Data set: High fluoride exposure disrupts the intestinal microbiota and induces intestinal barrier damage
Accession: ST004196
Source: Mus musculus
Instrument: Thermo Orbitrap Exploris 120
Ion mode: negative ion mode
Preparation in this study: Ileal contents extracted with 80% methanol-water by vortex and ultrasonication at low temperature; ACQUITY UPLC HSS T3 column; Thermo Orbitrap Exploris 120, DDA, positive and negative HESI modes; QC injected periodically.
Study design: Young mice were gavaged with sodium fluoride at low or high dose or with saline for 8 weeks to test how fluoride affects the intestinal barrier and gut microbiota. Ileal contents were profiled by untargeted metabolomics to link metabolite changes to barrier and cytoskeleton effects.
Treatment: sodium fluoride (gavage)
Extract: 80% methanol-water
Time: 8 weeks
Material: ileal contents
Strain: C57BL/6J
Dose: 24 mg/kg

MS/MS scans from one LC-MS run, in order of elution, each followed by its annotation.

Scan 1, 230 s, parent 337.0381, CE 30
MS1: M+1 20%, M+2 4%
m/z=79.9573 relInt=4 / m/z=80.9651 relInt=4 id=HO3S- / m/z=121.0288 relInt=1 id=C7H5O2- / m/z=124.0071 relInt=2 / m/z=200.9859 relInt=5 id=C7H5O5S- / m/z=255.0579 relInt=1
m/z=257.0815 relInt=15 id=C15H13O4- / m/z=337.0379 relInt=100 id=precursor
Interpretation: Ion C15H13O7S-, likely [M-H]- of C15H14O7S; structure open. (p = 0.94)

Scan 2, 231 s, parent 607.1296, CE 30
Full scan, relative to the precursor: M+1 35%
m/z=85.0294 relInt=88 id=C4H5O2- / m/z=99.0450 relInt=15 id=C5H7O2- / m/z=111.0086 relInt=33 id=C5H3O3- / m/z=127.0399 relInt=37 id=C6H7O3- / m/z=129.0191 relInt=40 id=C5H5O4- / m/z=147.0295 relInt=9 id=C5H7O5-
m/z=153.0552 relInt=12 id=C8H9O3- / m/z=171.0297 relInt=12 id=C7H7O5- / m/z=175.0399 relInt=16 id=C10H7O3- / m/z=193.0503 relInt=100 id=C10H9O4- / m/z=197.0452 relInt=89 id=C9H9O5- / m/z=237.0767 relInt=12 id=C12H13O5-
m/z=265.0711 relInt=39 id=C13H13O6- / m/z=327.0720 relInt=10 id=C14H15O9-
Interpretation: Ion C27H27O16-, likely [M-H]- of C27H28O16; structure open. (p = 0.99)

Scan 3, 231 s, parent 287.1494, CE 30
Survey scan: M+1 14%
m/z=59.0137 relInt=46 id=C2H3O2- / m/z=79.9572 relInt=7 / m/z=80.9651 relInt=5 / m/z=203.0819 relInt=3 / m/z=207.1387 relInt=5 id=C13H19O2- / m/z=209.1183 relInt=11 id=C12H17O3-
m/z=225.1491 relInt=11 id=C13H21O3- / m/z=227.1284 relInt=100 id=C12H19O4- / m/z=251.1280 relInt=4 / m/z=269.1387 relInt=27 id=C14H21O5- / m/z=287.1494 relInt=77 id=precursor
Interpretation: The ion is C14H23O6-. (p = 1.00)

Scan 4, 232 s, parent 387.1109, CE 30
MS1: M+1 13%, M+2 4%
m/z=59.0138 relInt=19 id=C2H3O2- / m/z=79.9575 relInt=8 / m/z=80.9651 relInt=100 id=HO3S- / m/z=83.0500 relInt=10 id=C5H7O- / m/z=84.0215 relInt=54 / m/z=85.0294 relInt=92 id=C4H5O2-
m/z=136.0529 relInt=10 id=C8H8O2-• / m/z=147.0812 relInt=8 id=C10H11O- / m/z=153.0918 relInt=16 id=C9H13O2- / m/z=170.0582 relInt=8 / m/z=175.1126 relInt=59 id=C12H15O- / m/z=219.1023 relInt=24 id=C13H15O3-
m/z=237.1131 relInt=9 id=C13H17O4- / m/z=305.1380 relInt=9 id=C17H21O5-
Interpretation: Formula only (level 4): ion C17H23O8S-; adduct uncertain.

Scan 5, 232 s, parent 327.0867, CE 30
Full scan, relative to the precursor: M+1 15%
m/z=79.9575 relInt=5 / m/z=80.9649 relInt=3 / m/z=209.1175 relInt=3 / m/z=237.0918 relInt=4 id=C16H13O2- / m/z=239.1072 relInt=100 id=C16H15O2- / m/z=265.0868 relInt=9 id=C17H13O3-
m/z=283.0567 relInt=3 / m/z=283.0969 relInt=79 id=C17H15O4- / m/z=309.0760 relInt=14 id=C18H13O5- / m/z=327.0868 relInt=77 id=precursor
Interpretation: Ion C18H15O6-, likely [M-H]- of C18H16O6; structure open. (p = 0.98).
Chance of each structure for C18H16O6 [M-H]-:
2,4-bis(4-hydroxyphenyl)cyclobutane-1,3-dicarboxylic acid, O=C(O)C1C(c2ccc(O)cc2)C(C(=O)O)C1c1ccc(O)cc1, p=28%
O=C(O)C1C(C(=O)O)C(c2ccc(O)cc2)C1c1ccc(O)cc1, p=8%
2,4-bis(3-hydroxyphenyl)cyclobutane-1,3-dicarboxylic acid, O=C(O)C1C(c2cccc(O)c2)C(C(=O)O)C1c1cccc(O)c1, p=6%
2,4-bis(2-hydroxyphenyl)cyclobutane-1,3-dicarboxylic acid, O=C(O)C1C(c2ccccc2O)C(C(=O)O)C1c1ccccc1O, p=4%
none of these, p=54%

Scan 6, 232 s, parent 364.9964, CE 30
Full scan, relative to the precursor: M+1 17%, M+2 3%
m/z=285.0394 relInt=100 id=C15H9O6-
Interpretation: The ion is C15H9O9S-. This ion alone may not settle the call. (p = 0.95)

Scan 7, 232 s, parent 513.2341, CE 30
m/z=56.9196 relInt=18 / m/z=57.0270 relInt=5 / m/z=57.0310 relInt=27 / m/z=59.0137 relInt=7 id=C2H3O2- / m/z=71.0137 relInt=7 id=C3H3O2- / m/z=75.0086 relInt=7 id=C2H3O3-
m/z=85.0294 relInt=11 id=C4H5O2- / m/z=99.0086 relInt=6 id=C4H3O3- / m/z=113.0242 relInt=50 id=C5H5O3- / m/z=157.0868 relInt=9 id=C8H13O3- / m/z=175.0247 relInt=24 id=C6H7O6- / m/z=179.1075 relInt=9 id=C11H15O2-
m/z=336.1937 relInt=13 id=C19H28O5-• / m/z=337.2013 relInt=100 id=C19H29O5-
Interpretation: The ion is C25H37O11-. (p = 0.98)

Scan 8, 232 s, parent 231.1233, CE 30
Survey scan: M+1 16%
m/z=59.0137 relInt=21 id=C2H3O2- / m/z=80.9650 relInt=6 / m/z=151.1126 relInt=3 / m/z=157.9313 relInt=3 / m/z=169.1231 relInt=32 id=C10H17O2- / m/z=171.1023 relInt=100 id=C9H15O3-
m/z=188.0717 relInt=8 / m/z=213.1130 relInt=14 id=C11H17O4- / m/z=231.1233 relInt=50 id=precursor
Interpretation: The ion is C11H19O5-. Class: Hydroxy acids and derivatives. (p = 1.00)

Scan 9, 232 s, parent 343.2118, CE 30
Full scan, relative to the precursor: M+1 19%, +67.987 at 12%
m/z=85.0293 relInt=7 id=C4H5O2- / m/z=95.0500 relInt=20 id=C6H7O- / m/z=120.9964 relInt=10 / m/z=153.0917 relInt=7 id=C9H13O2- / m/z=171.1023 relInt=39 id=C9H15O3- / m/z=201.1128 relInt=19 id=C10H17O4-
m/z=209.1181 relInt=15 id=C12H17O3- / m/z=229.1441 relInt=18 id=C12H21O4- / m/z=237.1492 relInt=26 id=C14H21O3- / m/z=249.1490 relInt=16 id=C15H21O3- / m/z=289.1798 relInt=19 id=C18H25O3- / m/z=307.1911 relInt=7 id=C18H27O4-
m/z=325.2018 relInt=19 id=C18H29O5- / m/z=343.2122 relInt=100 id=precursor
Interpretation: The ion is C18H31O6-. (p = 1.00)

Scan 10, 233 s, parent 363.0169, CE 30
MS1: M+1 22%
m/z=268.0374 relInt=6 / m/z=283.0251 relInt=6 / m/z=283.0604 relInt=100 id=C16H11O5- / m/z=363.0170 relInt=7 id=precursor
Interpretation: Ion C16H11O8S-, likely [M-H]- of C16H12O8S; structure open. (p = 0.96)

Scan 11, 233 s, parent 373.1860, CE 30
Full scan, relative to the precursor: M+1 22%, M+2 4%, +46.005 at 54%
m/z=59.0138 relInt=69 id=C2H3O2- / m/z=71.0138 relInt=32 id=C3H3O2- / m/z=85.0293 relInt=4 / m/z=89.0243 relInt=100 id=C3H5O3- / m/z=101.0243 relInt=54 id=C4H5O3- / m/z=113.0242 relInt=29 id=C5H5O3-
m/z=119.0348 relInt=58 id=C4H7O4- / m/z=131.0349 relInt=3 / m/z=149.0450 relInt=4 / m/z=193.1231 relInt=14 id=C12H17O2- / m/z=373.1866 relInt=27 id=precursor
Interpretation: 2-[2-[(Z)-pent-2-enyl]-3-[3,4,5-trihydroxy-6-(hydroxymethyl)oxan-2-yl]oxycyclopentyl]acetic acid, C18H30O8, [M-H]-, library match (level 2). SMILES CCC=CCC1C(CC(=O)O)CCC1OC1OC(CO)C(O)C(O)C1O Regioisomers cannot be ruled out by MS2.

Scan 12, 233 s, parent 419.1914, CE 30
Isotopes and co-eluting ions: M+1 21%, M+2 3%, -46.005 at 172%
m/z=59.0138 relInt=34 id=C2H3O2- / m/z=71.0137 relInt=23 id=C3H3O2- / m/z=79.9572 relInt=7 / m/z=80.9651 relInt=9 / m/z=89.0243 relInt=70 id=C3H5O3- / m/z=101.0242 relInt=38 id=C4H5O3-
m/z=113.0243 relInt=21 id=C5H5O3- / m/z=119.0348 relInt=56 id=C4H7O4- / m/z=179.0557 relInt=8 id=C6H11O6- / m/z=193.1227 relInt=10 id=C12H17O2- / m/z=289.1839 relInt=23 / m/z=290.1868 relInt=35
m/z=373.1858 relInt=100 id=C18H29O8- / m/z=383.2079 relInt=11
Interpretation: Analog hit: icariside B5 | CC1=CC(=O)CC(C)(C)C1(O)CCC(C)OC1OC(CO)C(O)C(O)C1O | [M+HCOO]- | delta -14.0157 | -CH2. That gives C18H30O8 ([M+HCOO]-). The formula is firmer than the structure.

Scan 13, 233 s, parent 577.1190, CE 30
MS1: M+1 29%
m/z=85.0294 relInt=95 id=C4H5O2- / m/z=99.0450 relInt=21 id=C5H7O2- / m/z=111.0086 relInt=34 id=C5H3O3- / m/z=123.0453 relInt=12 id=C7H7O2- / m/z=127.0399 relInt=39 id=C6H7O3- / m/z=129.0192 relInt=40 id=C5H5O4-
m/z=147.0301 relInt=9 id=C5H7O5- / m/z=167.0346 relInt=81 id=C8H7O4- / m/z=171.0299 relInt=10 id=C7H7O5- / m/z=175.0397 relInt=18 id=C10H7O3- / m/z=193.0502 relInt=100 id=C10H9O4- / m/z=207.0662 relInt=11 id=C11H11O4-
m/z=235.0606 relInt=38 id=C12H11O5- / m/z=297.0609 relInt=9 id=C13H13O8-
Interpretation: Ion C26H25O15-, likely [M-H]- of C26H26O15; structure open. (p = 0.99)

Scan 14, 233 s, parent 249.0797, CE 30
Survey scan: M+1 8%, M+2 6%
m/z=57.0346 relInt=3 / m/z=79.9572 relInt=15 / m/z=80.9651 relInt=100 id=HO3S- / m/z=85.0294 relInt=42 id=C4H5O2- / m/z=249.0793 relInt=16 id=precursor
Interpretation: Ion C10H17O5S-, likely [M-H]- of C10H18O5S; structure open. (p = 0.99)

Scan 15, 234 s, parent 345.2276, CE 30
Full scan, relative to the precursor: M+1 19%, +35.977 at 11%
m/z=75.0086 relInt=4 id=C2H3O3- / m/z=85.0294 relInt=4 id=C4H5O2- / m/z=113.0245 relInt=2 id=C5H5O3- / m/z=137.0972 relInt=1 id=C9H13O- / m/z=155.1075 relInt=3 id=C9H15O2- / m/z=171.1023 relInt=15 id=C9H15O3-
m/z=173.1183 relInt=2 id=C9H17O3- / m/z=201.1131 relInt=1 id=C10H17O4- / m/z=211.1336 relInt=1 id=C12H19O3- / m/z=229.1443 relInt=2 id=C12H21O4- / m/z=271.1901 relInt=1 id=C15H27O4- / m/z=309.2073 relInt=1 id=C18H29O4-
m/z=327.2175 relInt=2 id=C18H31O5- / m/z=345.2273 relInt=100 id=precursor
Interpretation: The ion is C18H33O6-. Class: Fatty Acyls. (p = 1.00)

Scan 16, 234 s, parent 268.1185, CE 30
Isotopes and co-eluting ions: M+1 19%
m/z=74.0247 relInt=100 id=C2H4NO2- / m/z=80.9653 relInt=5 / m/z=99.0453 relInt=3 / m/z=149.0968 relInt=5 id=C10H13O- / m/z=193.0866 relInt=20 id=C11H13O3- / m/z=211.0972 relInt=8 id=C11H15O4-
m/z=224.1295 relInt=5 id=C12H18NO3- / m/z=250.1102 relInt=6 / m/z=268.1197 relInt=21 id=precursor
Interpretation: Ion C13H18NO5-, likely [M-H]- of C13H19NO5; structure open. (p = 0.97)

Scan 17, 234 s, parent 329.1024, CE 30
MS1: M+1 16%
m/z=80.9650 relInt=6 / m/z=239.1072 relInt=13 id=C16H15O2- / m/z=241.1228 relInt=100 id=C16H17O2- / m/z=242.1262 relInt=4 / m/z=267.1021 relInt=23 id=C17H15O3- / m/z=285.1124 relInt=63 id=C17H17O4-
m/z=311.0917 relInt=79 id=C18H15O5- / m/z=329.1022 relInt=90 id=precursor
Interpretation: Ion C18H17O6-, likely [M-H]- of C18H18O6; structure open. (p = 0.99).
Chance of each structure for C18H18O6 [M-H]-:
O=C(O)CCc1ccc(O)c(-c2cc(CCC(=O)O)ccc2O)c1, p=45%
CCc1cc(Cc2cc(C)c(O)c(C(=O)O)c2)cc(C(=O)O)c1O, p=6%
O=C(O)CCc1ccc(O)c(-c2ccc(O)c(CCC(=O)O)c2)c1 (in silico), p=3%
none of these, p=46%

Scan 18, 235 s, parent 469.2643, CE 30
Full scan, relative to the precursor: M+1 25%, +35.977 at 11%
m/z=114.0558 relInt=65 id=C5H8NO2- / m/z=115.0510 relInt=78 id=C4H7N2O2- / m/z=127.0510 relInt=8 id=C5H7N2O2- / m/z=140.0714 relInt=7 id=C7H10NO2- / m/z=145.0615 relInt=100 id=C5H9N2O3- / m/z=221.1653 relInt=8 id=C13H21N2O-
m/z=227.1398 relInt=7 id=C11H19N2O3- / m/z=280.2022 relInt=14 id=C15H26N3O2- / m/z=354.2022 relInt=7 id=C17H28N3O5- / m/z=395.2652 relInt=26 id=C20H35N4O4- / m/z=423.2741 relInt=28 / m/z=439.2549 relInt=30 id=C21H35N4O6-
m/z=451.2550 relInt=8 id=C22H35N4O6- / m/z=469.2657 relInt=73 id=precursor
Interpretation: Ion C22H37N4O7-, likely [M-H]- of C22H38N4O7; structure open. (p = 0.99)

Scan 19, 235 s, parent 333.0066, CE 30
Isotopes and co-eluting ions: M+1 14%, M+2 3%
m/z=253.0499 relInt=100 id=C15H9O4- / m/z=333.0067 relInt=23 id=precursor
Interpretation: Ion C15H9O7S-, likely [M-H]- of C15H10O7S; structure open. (p = 0.99).
Chance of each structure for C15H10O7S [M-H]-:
Daidzein 4'-sulfate, O=c1c(-c2ccc(OS(=O)(=O)O)cc2)coc2cc(O)ccc12, p=10%
[3-(4-hydroxyphenyl)-4-oxochromen-7-yl] hydrogen sulfate, O=c1c(-c2ccc(O)cc2)coc2cc(OS(=O)(=O)O)ccc12, p=3%
none of these, p=87%

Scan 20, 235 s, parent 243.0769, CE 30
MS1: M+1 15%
m/z=59.0137 relInt=6 id=C2H3O2- / m/z=74.0247 relInt=12 id=C2H4NO2- / m/z=79.9570 relInt=5 / m/z=80.9649 relInt=7 / m/z=99.0087 relInt=4 / m/z=100.0038 relInt=88 id=C3H2NO3-
m/z=142.0659 relInt=100 id=C10H8N- / m/z=168.0452 relInt=14 id=C11H6NO- / m/z=181.1233 relInt=5 / m/z=199.0872 relInt=8 id=C12H11N2O- / m/z=199.1331 relInt=6 / m/z=204.0260 relInt=5
m/z=207.1026 relInt=5 / m/z=225.1126 relInt=18
Interpretation: The ion is C13H11N2O3-. (p = 1.00)

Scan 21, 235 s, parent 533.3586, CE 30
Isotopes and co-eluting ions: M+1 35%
m/z=145.0979 relInt=8 id=C6H13N2O2- / m/z=489.3694 relInt=1 id=C29H49N2O4- / m/z=533.3589 relInt=100 id=precursor
Interpretation: Ion C30H49N2O6-, likely [M-H]- of C30H50N2O6; structure open. (p = 0.98).
Chance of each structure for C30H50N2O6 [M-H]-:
CC(CCC(=O)NC(CCCCN)C(=O)O)C1CCC2C3C(O)CC4CC(O)CCC4(C)C3CC(=O)C12C (in silico), p=9%
CC(CCC(=O)NC(CCCCN)C(=O)O)C1CCC2C3C(=O)C(O)C4CC(O)CCC4(C)C3CCC12C (in silico), p=6%
none of these, p=85%

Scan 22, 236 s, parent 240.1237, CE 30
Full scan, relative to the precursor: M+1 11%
m/z=72.0454 relInt=7 id=C3H6NO- / m/z=74.0246 relInt=100 id=C2H4NO2- / m/z=140.0715 relInt=4 / m/z=240.1236 relInt=36 id=precursor
Interpretation: Ion C12H18NO4-, likely [M-H]- of C12H19NO4; structure open. (p = 0.97)

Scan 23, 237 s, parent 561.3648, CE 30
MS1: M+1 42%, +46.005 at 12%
m/z=131.0823 relInt=1 id=C5H11N2O2- / m/z=173.1040 relInt=6 id=C6H13N4O2- / m/z=501.3300 relInt=1 / m/z=519.3428 relInt=10 id=C29H47N2O6- / m/z=544.3367 relInt=1 id=C30H46N3O6- / m/z=561.3636 relInt=100 id=precursor
Interpretation: Ion C30H49N4O6-, likely [M-H]- of C30H50N4O6; structure open. (p = 0.97).
Chance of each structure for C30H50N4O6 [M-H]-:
CC(CCC(=O)NC(CCCNC(=N)N)C(=O)O)C1CCC2C3C(O)CC4CC(=O)CCC4(C)C3CC(O)C12C (in silico), p=10%
CC(CCC(=O)NC(CCCNC(=N)N)C(=O)O)C1CCC2C3C(=O)C(O)C4CC(O)CCC4(C)C3CCC12C (in silico), p=4%
none of these, p=86%

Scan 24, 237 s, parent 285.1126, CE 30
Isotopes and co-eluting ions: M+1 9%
m/z=106.0422 relInt=4 / m/z=241.1228 relInt=100 id=C16H17O2- / m/z=267.1022 relInt=15 id=C17H15O3- / m/z=285.1123 relInt=28 id=precursor
Interpretation: The ion is C17H17O4-. (p = 1.00)

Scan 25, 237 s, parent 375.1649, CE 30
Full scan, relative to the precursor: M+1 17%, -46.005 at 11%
m/z=59.0137 relInt=4 id=C2H3O2- / m/z=71.0137 relInt=4 id=C3H3O2- / m/z=75.0086 relInt=22 id=C2H3O3- / m/z=80.9651 relInt=4 / m/z=85.0294 relInt=26 id=C4H5O2- / m/z=99.0086 relInt=4 id=C4H3O3-
m/z=113.0242 relInt=31 id=C5H5O3- / m/z=124.0069 relInt=3 / m/z=157.0141 relInt=6 id=C6H5O5- / m/z=175.0246 relInt=6 id=C6H7O6- / m/z=199.1337 relInt=16 id=C11H19O3- / m/z=313.1654 relInt=5 id=C16H25O6-
m/z=357.1534 relInt=9 / m/z=375.1649 relInt=100 id=precursor
Interpretation: The ion is C17H27O9-. (p = 1.00)

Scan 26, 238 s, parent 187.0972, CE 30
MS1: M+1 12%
m/z=125.0969 relInt=99 id=C8H13O- / m/z=169.0867 relInt=10 id=C9H13O3- / m/z=187.0971 relInt=100 id=precursor
Interpretation: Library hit: Azelaic acid; C9H16O4; [M-H]-; O=C(O)CCCCCCCC(=O)O. In shorthand, FA 9:1;O2.

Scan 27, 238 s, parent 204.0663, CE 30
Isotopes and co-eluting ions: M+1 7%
m/z=82.0296 relInt=4 id=C4H4NO- / m/z=103.0552 relInt=7 id=C8H7- / m/z=117.0707 relInt=10 id=C9H9- / m/z=130.0660 relInt=43 id=C9H8N- / m/z=132.0817 relInt=16 id=C9H10N- / m/z=160.0765 relInt=100 id=C10H10NO-
m/z=204.0663 relInt=23 id=precursor
Interpretation: Ion C11H10NO3-, likely [M-H]- of C11H11NO3; structure open. (p = 0.99).
Chance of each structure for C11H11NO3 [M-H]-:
N-Cinnamoylglycine, O=C(O)CNC(=O)C=Cc1ccccc1, p=48%
none of these, p=52%

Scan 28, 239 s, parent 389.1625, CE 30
m/z=79.9572 relInt=26 / m/z=80.9651 relInt=100 id=HO3S- / m/z=85.0294 relInt=6 id=C4H5O2- / m/z=120.0125 relInt=8 / m/z=124.0073 relInt=7 / m/z=135.0812 relInt=5 id=C9H11O-
m/z=171.1021 relInt=9 id=C9H15O3- / m/z=185.1184 relInt=6 id=C10H17O3- / m/z=221.1179 relInt=13 id=C13H17O3- / m/z=249.1494 relInt=9 id=C15H21O3- / m/z=289.1802 relInt=94 id=C18H25O3- / m/z=307.1909 relInt=25 id=C18H27O4-
m/z=346.1665 relInt=9 / m/z=389.1654 relInt=73 id=precursor
Interpretation: The ion is C18H29O7S-. (p = 0.95)

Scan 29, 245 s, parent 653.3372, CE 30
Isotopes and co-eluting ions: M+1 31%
m/z=71.0137 relInt=5 id=C3H3O2- / m/z=89.0243 relInt=8 id=C3H5O3- / m/z=101.0242 relInt=7 id=C4H5O3- / m/z=113.0241 relInt=7 id=C5H5O3- / m/z=125.0243 relInt=5 id=C6H5O3- / m/z=161.0460 relInt=4
m/z=171.1023 relInt=7 id=C9H15O3- / m/z=329.2325 relInt=100 id=C18H33O5- / m/z=371.2420 relInt=9 / m/z=401.2532 relInt=4 / m/z=431.2642 relInt=10 id=C22H39O8- / m/z=473.2742 relInt=10 id=C24H41O9-
m/z=491.2847 relInt=6 id=C24H43O10- / m/z=653.3387 relInt=49 id=precursor
Interpretation: Ion C30H53O15-, likely [M-H]- of C30H54O15; structure open. (p = 0.96)

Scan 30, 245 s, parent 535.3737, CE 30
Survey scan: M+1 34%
m/z=127.0509 relInt=1 id=C5H7N2O2- / m/z=145.0614 relInt=2 id=C5H9N2O3- / m/z=145.0979 relInt=6 id=C6H13N2O2- / m/z=517.3281 relInt=1 / m/z=535.3737 relInt=100 id=precursor
Interpretation: The ion is C30H51N2O6-. Class: Steroids and steroid derivatives. (p = 1.00)

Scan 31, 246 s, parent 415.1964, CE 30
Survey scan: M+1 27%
m/z=59.0137 relInt=8 id=C2H3O2- / m/z=71.0137 relInt=8 id=C3H3O2- / m/z=72.9930 relInt=4 id=C2HO3- / m/z=75.0086 relInt=15 id=C2H3O3- / m/z=85.0293 relInt=13 id=C4H5O2- / m/z=87.0086 relInt=8 id=C3H3O3-
m/z=89.0243 relInt=4 id=C3H5O3- / m/z=103.0035 relInt=6 id=C3H3O4- / m/z=113.0242 relInt=35 id=C5H5O3- / m/z=157.0139 relInt=6 id=C6H5O5- / m/z=175.0245 relInt=10 id=C6H7O6- / m/z=193.0346 relInt=5 id=C6H9O7-
m/z=239.1647 relInt=35 id=C14H23O3- / m/z=415.1958 relInt=100 id=precursor
Interpretation: The ion is C20H31O9-. (p = 1.00)

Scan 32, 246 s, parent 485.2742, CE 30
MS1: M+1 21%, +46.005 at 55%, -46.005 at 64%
m/z=327.1235 relInt=3 / m/z=379.2479 relInt=16 id=C22H35O5- / m/z=439.2690 relInt=100 id=C24H39O7- / m/z=440.2721 relInt=4
Interpretation: The ion is C25H41O9-. (p = 0.99)

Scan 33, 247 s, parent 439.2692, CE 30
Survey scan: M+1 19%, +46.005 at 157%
m/z=59.0137 relInt=6 id=C2H3O2- / m/z=379.2478 relInt=69 id=C22H35O5- / m/z=439.2691 relInt=100 id=precursor
Interpretation: The ion is C24H39O7-. (p = 0.99)
